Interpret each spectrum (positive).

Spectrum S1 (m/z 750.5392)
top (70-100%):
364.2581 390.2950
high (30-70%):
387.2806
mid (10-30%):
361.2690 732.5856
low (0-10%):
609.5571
Composition C43H77NO7P+; not identified further. Likely class: Glycerophospholipids. Retention time: 44.3 min.
Peak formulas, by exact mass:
364.2581 C18H39NO4P+
609.5571 C42H73O2+ loss of CH4NO5P

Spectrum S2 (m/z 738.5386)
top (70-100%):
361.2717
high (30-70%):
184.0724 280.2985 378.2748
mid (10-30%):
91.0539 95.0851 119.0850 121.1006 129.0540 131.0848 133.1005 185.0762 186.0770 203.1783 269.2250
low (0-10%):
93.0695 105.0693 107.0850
Composition C42H77NO7P+; not identified further. Retention time: 44.7 min.
Peak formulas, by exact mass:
91.0539 C7H7+
93.0695 C7H9+
95.0851 C7H11+
105.0693 C8H9+
107.0850 C8H11+
119.0850 C9H11+
121.1006 C9H13+
129.0540 C6H9O3+
131.0848 C10H11+
133.1005 C10H13+
184.0724 C5H15NO4P+
203.1783 C15H23+
269.2250 C20H29+
280.2985 C19H38N+
361.2717 C23H37O3+
378.2748 C19H41NO4P+

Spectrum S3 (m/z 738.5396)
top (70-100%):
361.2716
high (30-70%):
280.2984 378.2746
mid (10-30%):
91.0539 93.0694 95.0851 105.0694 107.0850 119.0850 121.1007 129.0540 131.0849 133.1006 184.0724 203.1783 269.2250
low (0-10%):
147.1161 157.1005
Composition C42H77NO7P+; not identified further. Retention time: 45.8 min.
Peak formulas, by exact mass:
91.0539 C7H7+
93.0694 C7H9+
95.0851 C7H11+
105.0694 C8H9+
107.0850 C8H11+
119.0850 C9H11+
121.1007 C9H13+
129.0540 C6H9O3+
131.0849 C10H11+
133.1006 C10H13+
147.1161 C11H15+
157.1005 C12H13+
184.0724 C5H15NO4P+
203.1783 C15H23+
269.2250 C20H29+
280.2984 C19H38N+
361.2716 C23H37O3+
378.2746 C19H41NO4P+

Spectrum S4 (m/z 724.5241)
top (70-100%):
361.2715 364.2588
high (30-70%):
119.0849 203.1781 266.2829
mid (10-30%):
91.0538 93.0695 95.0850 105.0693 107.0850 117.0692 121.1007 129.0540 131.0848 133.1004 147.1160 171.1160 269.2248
Composition C41H75NO7P+; not identified further. Likely class: Glycerophospholipids. Retention time: 46.4 min.
Peak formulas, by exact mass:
91.0538 C7H7+
93.0695 C7H9+
95.0850 C7H11+
105.0693 C8H9+
107.0850 C8H11+
117.0692 C9H9+
119.0849 C9H11+
121.1007 C9H13+
129.0540 C6H9O3+
131.0848 C10H11+
133.1004 C10H13+
147.1160 C11H15+
171.1160 C13H15+
203.1781 C15H23+
266.2829 C18H36N+
269.2248 C20H29+
361.2715 C23H37O3+
364.2588 C18H39NO4P+

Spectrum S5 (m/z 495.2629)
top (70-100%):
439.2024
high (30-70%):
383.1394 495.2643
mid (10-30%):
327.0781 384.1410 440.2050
Likely formula C30H39O4P ([M+H]+, ion C30H40O4P+). Likely class: Organic phosphoric acids and derivatives. Retention time: 47.3 min.
Ranked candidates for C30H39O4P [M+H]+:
tris(4-tert-butylphenyl) phosphate, CC(C)(C)c1ccc(OP(=O)(Oc2ccc(C(C)(C)C)cc2)Oc2ccc(C(C)(C)C)cc2)cc1, p=0.50
Tris(tert-butylphenyl) phosphate, CC(C)(C)c1ccccc1OP(=O)(Oc1ccccc1C(C)(C)C)Oc1ccccc1C(C)(C)C, p=0.09
tris[4-(2-methylpropyl)phenyl] phosphate, CC(C)Cc1ccc(OP(=O)(Oc2ccc(CC(C)C)cc2)Oc2ccc(CC(C)C)cc2)cc1, p=0.06
not listed, p=0.35
Peak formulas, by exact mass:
383.1394 C22H24O4P+ loss of C8H16
439.2024 C26H32O4P+ loss of C4H8
495.2643 precursor

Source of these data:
Sample origin: Homo sapiens
Mass spectrometer: LTQ Orbitrap Velos
Preparation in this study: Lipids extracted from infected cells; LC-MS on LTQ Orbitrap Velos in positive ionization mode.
Run details: method: lipidomics, positive ionization, LTQ Orbitrap Velos; dose: MOI 5; strain: 2B4; treatment: icSARS-CoV delta ORF6 mutant infection; material: cells; time: 36 h post-infection
Study: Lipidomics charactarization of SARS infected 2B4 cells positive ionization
Tags: proteomics
Repository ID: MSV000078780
